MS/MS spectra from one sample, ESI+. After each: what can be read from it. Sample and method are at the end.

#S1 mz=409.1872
188.0705 / 100 [C11H10NO2+]
146.0608 / 43
144.0816 / 12
189.0750 / 10
159.0913 / 7 [C10H11N2+]
205.0984 / 5
170.0596 / 4 [C11H8NO+]
132.0804 / 4 [C9H10N+]
147.0632 / 4
118.0682 / 3
Result: The ion is C22H25N4O4+. Likely class: Indoles and derivatives. RT 2.3 min.
Ranked candidates for C11H12N2O2 [2M+H]+: Tryptophan, NC(Cc1c[nH]c2ccccc12)C(=O)O (30%); none of these (70%)

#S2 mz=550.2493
187.1062 / 100
235.1085 / 54 [C15H13N3+•]
120.0799 / 21 [C8H10N+]
263.1024 / 16 [C13H15N2O4+]
236.1073 / 16 [C16H14NO+]
129.1030 / 12
188.1101 / 12
175.0874 / 11
240.1337 / 9 [C11H18N3O3+]
181.0959 / 9 [C9H13N2O2+]
199.1072 / 9 [C9H15N2O3+]
288.1549 / 8 [C12H22N3O5+]
136.0751 / 8 [C8H10NO+]
147.1121 / 6 [C6H15N2O2+]
217.0984 / 6
318.1586 / 6
110.0732 / 6
319.1436 / 5 [C8H23N4O9+]
199.0699 / 5 [C8H11N2O4+]
249.1211 / 5
86.0966 / 5 [C5H12N+]
201.1263 / 5 [C14H17O+]
207.0630 / 5
234.0545 / 4 [C15H8NO2+]
245.0858 / 4 [C7H17O9+]
291.1649 / 4 [C11H23N4O5+]
203.1084 / 4
287.1356 / 4
116.0731 / 4
186.0881 / 4
166.0878 / 4
202.0850 / 4
216.0970 / 4
261.1204 / 4
138.0525 / 4
374.1114 / 4
Result: Likely formula C25H35N5O9 ([M+H]+, ion C25H36N5O9+). Likely class: Polypeptides. RT 3.0 min.
Ranked candidates for C25H35N5O9 [M+H]+: CC(NC(=O)C1CCCN1C(=O)C(NC(=O)C(Cc1ccccc1)NC(=O)C(N)CC(=O)O)C(C)O)C(=O)O (in silico) (21%); none of these (79%)

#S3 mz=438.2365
147.0431 / 100 [C9H7O2+]
204.1003 / 67 [C12H14NO2+]
148.0474 / 11
119.0484 / 10 [C8H7O+]
205.1063 / 10
292.2027 / 8
275.1713 / 7
221.1286 / 3 [C12H17N2O2+]
146.1648 / 3 [C7H20N3+]
215.1331 / 3
120.0821 / 3
203.1190 / 3
438.2393 / 2 [precursor]
Result: Formula C25H31N3O4, ion [M+H]+. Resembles Dicoumaroyl Spermidine (O=C(C=Cc1ccc(O)cc1)NCCCCNCCCNC(=O)C=Cc1ccc(O)cc1) but not peak for peak; possibly an isomer. (Benzene and substituted derivatives). RT 4.0 min.

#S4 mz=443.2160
177.0537 / 100 [C10H9O3+]
145.0267 / 54
117.0335 / 15 [C8H5O+]
137.0603 / 12 [C8H9O2+]
178.0568 / 11
250.1456 / 11 [C17H18N2+•]
267.1716 / 9
146.0308 / 5
149.0614 / 5
86.0961 / 3
136.0730 / 3
268.1722 / 3
251.1426 / 2
179.0687 / 2
159.0899 / 2
Result: The ion is C24H31N2O6+. Likely class: Cinnamic acids and derivatives. RT 4.2 min.

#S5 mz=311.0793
156.0757 / 100 [C6H10N3O2+ (C6H5NO2S lost)]
108.0453 / 67
154.0603 / 29 [C6H8N3O2+ (C6H7NO2S lost)]
173.0564 / 21
92.0492 / 19 [C6H6N+]
156.0108 / 10 [C6H6NO2S+ (C6H9N3O2 lost)]
141.0517 / 9
110.0730 / 9
120.0824 / 8
84.0800 / 7
245.0997 / 6
230.0776 / 6
93.0548 / 5
109.0367 / 5
218.0190 / 5
157.0753 / 4
174.0679 / 4
126.0673 / 4
120.0468 / 4
80.0515 / 4
127.0488 / 3
108.0244 / 3
110.0327 / 3
96.0445 / 3
130.0658 / 3
158.0775 / 3
180.0786 / 2
118.0530 / 2
155.0676 / 2
160.0544 / 2
181.0552 / 2
103.0549 / 2
99.0532 / 2
174.0247 / 2
Result: Level 3: C12H14N4O4S | [M+H]+ | Sulfadimethoxine or isomer | COc1cc(NS(=O)(=O)c2ccc(N)cc2)nc(OC)n1 Alternative with the same formula: Sulfadoxine (COc1ncnc(NS(=O)(=O)c2ccc(N)cc2)c1OC). Class: Benzenoids / Benzene and substituted derivatives. RT 4.3 min.

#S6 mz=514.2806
126.0220 / 100 [C2H8NO3S+]
335.2365 / 28 [C24H31O+ (C2H13NO6S lost)]
120.0812 / 26
353.2481 / 26
147.1153 / 25
159.1167 / 23 [C12H15+]
337.2527 / 23 [C24H33O+ (C2H11NO6S lost)]
208.0642 / 20 [C7H14NO4S+]
145.1009 / 19 [C11H13+]
161.1337 / 18
213.1632 / 18 [C16H21+]
185.1324 / 17 [C14H17+]
175.1105 / 16 [C12H15O+]
211.1455 / 14
173.1291 / 14
462.2681 / 13
136.0746 / 13
227.1441 / 13
209.1325 / 12 [C16H17+]
199.1491 / 12
319.2423 / 11 [C24H31+ (C2H13NO7S lost)]
187.1480 / 11 [C14H19+]
229.1574 / 11 [C16H21O+]
133.0989 / 11
189.1276 / 10 [C13H17O+]
110.0723 / 10
171.1127 / 9
107.0852 / 9 [C8H11+]
197.1319 / 9 [C15H17+]
175.1479 / 8 [C13H19+]
307.2409 / 8
371.2553 / 8 [C24H35O3+ (C2H9NO4S lost)]
223.1484 / 8 [C17H19+]
325.2523 / 8 [C23H33O+ (C3H11NO6S lost)]
159.0891 / 8
460.2514 / 8
Result: Level 3: related to the [M+H-H2O]+ ion of taurohyocholic acid, CC(CCC(=O)NCCS(=O)(=O)O)C1CCC2C3C(O)C(O)C4CC(O)CCC4(C)C3CCC12C, with +O (+15.9949 Da). 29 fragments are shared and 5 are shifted. Ion formula C26H44NO7S+. Treat the relationship as a lead only. RT 4.3 min.

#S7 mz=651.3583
359.1923 / 100 [C15H27N4O6+]
387.1865 / 72 [C16H27N4O7+]
341.1808 / 56
264.1193 / 50 [C9H18N3O6+]
369.1763 / 47
339.1662 / 46 [C15H23N4O5+]
311.1714 / 38 [C14H23N4O4+]
377.2046 / 36 [C20H29N2O5+]
229.1512 / 33
282.1305 / 27
405.1969 / 26 [C16H29N4O8+]
482.2585 / 25
452.2484 / 24 [C20H38NO10+ (C12H13N3 lost)]
261.1566 / 23
388.1897 / 18
351.1673 / 17
500.2714 / 17 [C24H40N2O9+•]
233.1608 / 16 [C9H21N4O3+]
116.0693 / 15
360.1960 / 15
370.1823 / 14
212.1237 / 14 [C6H18N3O5+]
597.3231 / 13 [C29H47N3O10+•]
342.1837 / 13
323.1730 / 11 [C20H23N2O2+]
230.1370 / 11
230.1169 / 9 [C14H16NO2+]
312.1749 / 9
378.2046 / 9
567.3115 / 8
423.2140 / 8
406.2003 / 8
349.2051 / 8
265.1243 / 8
395.2115 / 8 [C15H31N4O8+]
453.2542 / 8
Result: Likely formula C32H50N4O10 ([M+H]+, ion C32H51N4O10+). Likely class: Carboxylic acids and derivatives. RT 4.3 min.
Ranked candidates for C32H50N4O10 [M+H]+: CC(C)CC(NC(=O)C(Cc1ccccc1)NCC(=O)C(O)C(O)C(O)CO)C(=O)NC(CC(C)C)C(=O)N1CCCC1C(=O)O (in silico) (18%); none of these (82%)

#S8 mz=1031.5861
462.2642 / 100
480.2751 / 87
498.2859 / 85
516.2961 / 40
463.2674 / 28
481.2783 / 25
1031.5870 / 25 [precursor]
499.2888 / 23
517.3005 / 12
464.2653 / 8
482.2781 / 7
500.2871 / 6
337.2497 / 6 [C16H37N2O3S+]
518.2977 / 3
1013.5763 / 3
Result: The ion is C52H91N2O14S2+. Likely class: Steroids and steroid derivatives. RT 4.5 min.

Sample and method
Source: Mus musculus
MS platform: maXis
Preparation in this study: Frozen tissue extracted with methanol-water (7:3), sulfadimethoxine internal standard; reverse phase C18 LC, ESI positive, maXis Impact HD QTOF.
Health: healthy
Background: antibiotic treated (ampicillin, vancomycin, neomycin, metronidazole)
Treatment: gavage of Taurocholic acid
Method: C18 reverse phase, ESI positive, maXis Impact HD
Extract: methanol-water (7:3)
Material: ileum
Title: Antibiotic Mice All Tissue
Tags: Antibiotics, Bile Acids, Mice tissue
